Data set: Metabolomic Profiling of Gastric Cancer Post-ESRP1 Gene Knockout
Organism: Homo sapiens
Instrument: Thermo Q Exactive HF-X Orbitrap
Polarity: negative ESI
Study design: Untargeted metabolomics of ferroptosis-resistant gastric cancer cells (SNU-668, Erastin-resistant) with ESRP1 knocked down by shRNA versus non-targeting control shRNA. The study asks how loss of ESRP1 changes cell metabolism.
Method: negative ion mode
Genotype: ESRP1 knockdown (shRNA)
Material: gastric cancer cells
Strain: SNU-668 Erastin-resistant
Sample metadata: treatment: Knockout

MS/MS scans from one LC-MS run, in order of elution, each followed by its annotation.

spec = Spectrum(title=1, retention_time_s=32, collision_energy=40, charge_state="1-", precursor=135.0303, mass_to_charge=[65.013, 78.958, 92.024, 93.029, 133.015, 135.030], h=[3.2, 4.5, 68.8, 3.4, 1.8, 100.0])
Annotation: Composition C5H3N4O-; not identified further. Class: Imidazopyrimidines. (p = 1.00).
Annotated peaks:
65.013: C3HN2- loss of C2H2N2O
92.024: C4H2N3- loss of HNCO
135.030: C5H3N4O- precursor

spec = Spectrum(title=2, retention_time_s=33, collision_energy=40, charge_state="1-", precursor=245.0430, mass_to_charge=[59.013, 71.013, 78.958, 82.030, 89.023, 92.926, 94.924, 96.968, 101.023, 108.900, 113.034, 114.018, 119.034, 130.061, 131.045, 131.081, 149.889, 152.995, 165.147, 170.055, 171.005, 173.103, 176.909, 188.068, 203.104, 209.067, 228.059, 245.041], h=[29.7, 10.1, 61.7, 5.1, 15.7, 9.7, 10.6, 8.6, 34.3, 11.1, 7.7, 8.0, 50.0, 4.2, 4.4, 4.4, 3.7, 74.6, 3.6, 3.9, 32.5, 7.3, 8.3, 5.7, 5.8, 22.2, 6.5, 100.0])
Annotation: Composition C6H14O8P-; not identified further. (p = 0.97).
Annotated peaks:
59.013: C2H3O2- loss of C4H11O6P
71.013: C3H3O2- loss of C3H11O6P
78.958: O3P- loss of C6H14O5
96.968: H2O4P- loss of C6H12O4
101.023: C4H5O3- loss of C2H9O5P
119.034: C4H7O4- loss of C2H7O4P
152.995: C3H6O5P- loss of C3H8O3
171.005: C3H8O6P- loss of C3H6O2
245.041: C6H14O8P- precursor

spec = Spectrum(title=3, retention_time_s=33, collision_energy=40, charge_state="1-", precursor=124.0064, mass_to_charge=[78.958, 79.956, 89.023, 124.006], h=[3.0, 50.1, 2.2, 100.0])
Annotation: Likely formula C2H7NO3S ([M-H]-, ion C2H6NO3S-). (p = 0.90).
Ranked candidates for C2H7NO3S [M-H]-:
Taurine, NCCS(=O)(=O)O 0.21
something else 0.79

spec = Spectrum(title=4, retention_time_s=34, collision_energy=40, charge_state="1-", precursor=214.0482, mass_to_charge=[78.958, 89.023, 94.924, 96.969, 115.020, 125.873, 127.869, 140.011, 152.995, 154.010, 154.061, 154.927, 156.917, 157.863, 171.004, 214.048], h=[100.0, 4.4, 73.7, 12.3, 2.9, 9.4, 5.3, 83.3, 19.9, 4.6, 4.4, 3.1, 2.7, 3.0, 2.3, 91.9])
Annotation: Composition C5H13NO6P-; not identified further. Class: Glycerophospholipids. (p = 1.00).
Annotated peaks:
78.958: O3P- loss of C5H13NO3
96.969: H2O4P- loss of C5H11NO2
140.011: C2H7NO4P- loss of C3H6O2
152.995: C3H6O5P- loss of C2H7NO
214.048: C5H13NO6P- precursor

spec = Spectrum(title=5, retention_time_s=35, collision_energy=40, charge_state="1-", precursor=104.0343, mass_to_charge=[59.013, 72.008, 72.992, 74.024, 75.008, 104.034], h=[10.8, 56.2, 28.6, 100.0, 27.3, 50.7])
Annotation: Likely formula C3H7NO3 ([M-H]-, ion C3H6NO3-). (p = 0.90).
Ranked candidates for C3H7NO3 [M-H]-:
SERINE, NC(CO)C(=O)O 0.34
2,3-dihydroxypropanamide, NC(=O)C(O)CO 0.13
something else 0.53
Annotated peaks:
59.013: C2H3O2- loss of CH3NO
72.008: C2H2NO2- loss of CH4O
72.992: C2HO3- loss of CH5N
74.024: C2H4NO2- loss of CH2O
75.008: C2H3O3- loss of CH3N
104.034: C3H6NO3- precursor

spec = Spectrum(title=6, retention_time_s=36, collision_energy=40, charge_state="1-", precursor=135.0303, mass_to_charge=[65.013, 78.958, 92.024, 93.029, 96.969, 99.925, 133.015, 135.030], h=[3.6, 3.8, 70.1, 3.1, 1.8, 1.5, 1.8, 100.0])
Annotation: Composition C5H3N4O-; not identified further. Class: Imidazopyrimidines. (p = 1.00).
Annotated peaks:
65.013: C3HN2- loss of C2H2N2O
92.024: C4H2N3- loss of HNCO
135.030: C5H3N4O- precursor

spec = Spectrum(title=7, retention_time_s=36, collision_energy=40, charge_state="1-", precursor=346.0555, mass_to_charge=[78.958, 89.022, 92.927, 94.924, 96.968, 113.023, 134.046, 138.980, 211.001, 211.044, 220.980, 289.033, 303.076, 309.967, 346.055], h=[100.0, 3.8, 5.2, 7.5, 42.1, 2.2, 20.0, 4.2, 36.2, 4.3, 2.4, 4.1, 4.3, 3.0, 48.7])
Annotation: Composition C10H13N5O7P-; not identified further. Class: Purine nucleotides. (p = 1.00).
Annotated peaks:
78.958: O3P-
96.968: H2O4P-
138.980: C2H4O5P-
211.001: C6H4N4O3P- loss of C4H9NO4
289.033: C8H10N4O6P- loss of C2H3NO
346.055: C10H13N5O7P- precursor

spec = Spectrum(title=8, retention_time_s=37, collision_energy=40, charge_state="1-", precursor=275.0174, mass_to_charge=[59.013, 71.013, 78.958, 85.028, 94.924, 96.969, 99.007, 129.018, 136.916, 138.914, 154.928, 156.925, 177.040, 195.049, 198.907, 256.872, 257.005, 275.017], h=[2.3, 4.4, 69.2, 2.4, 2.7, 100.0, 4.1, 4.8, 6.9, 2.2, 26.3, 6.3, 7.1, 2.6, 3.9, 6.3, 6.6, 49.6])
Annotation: [M-H]-, C6H13O10P, O=C(O)C(O)C(O)C(O)C(O)COP(=O)(O)O, 6-phosphogluconic acid [level 2].
Annotated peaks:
59.013: C2H3O2- acetate or sugar cross-ring ion
71.013: C3H3O2-
78.958: O3P- metaphosphate
96.969: H2O4P- dihydrogen phosphate
99.007: C4H3O3- loss of C2H9O7P
129.018: C5H5O4- loss of CH7O6P
177.040: C6H9O6- loss of H3PO4
257.005: C6H10O9P- loss of H2O
275.017: C6H12O10P- precursor
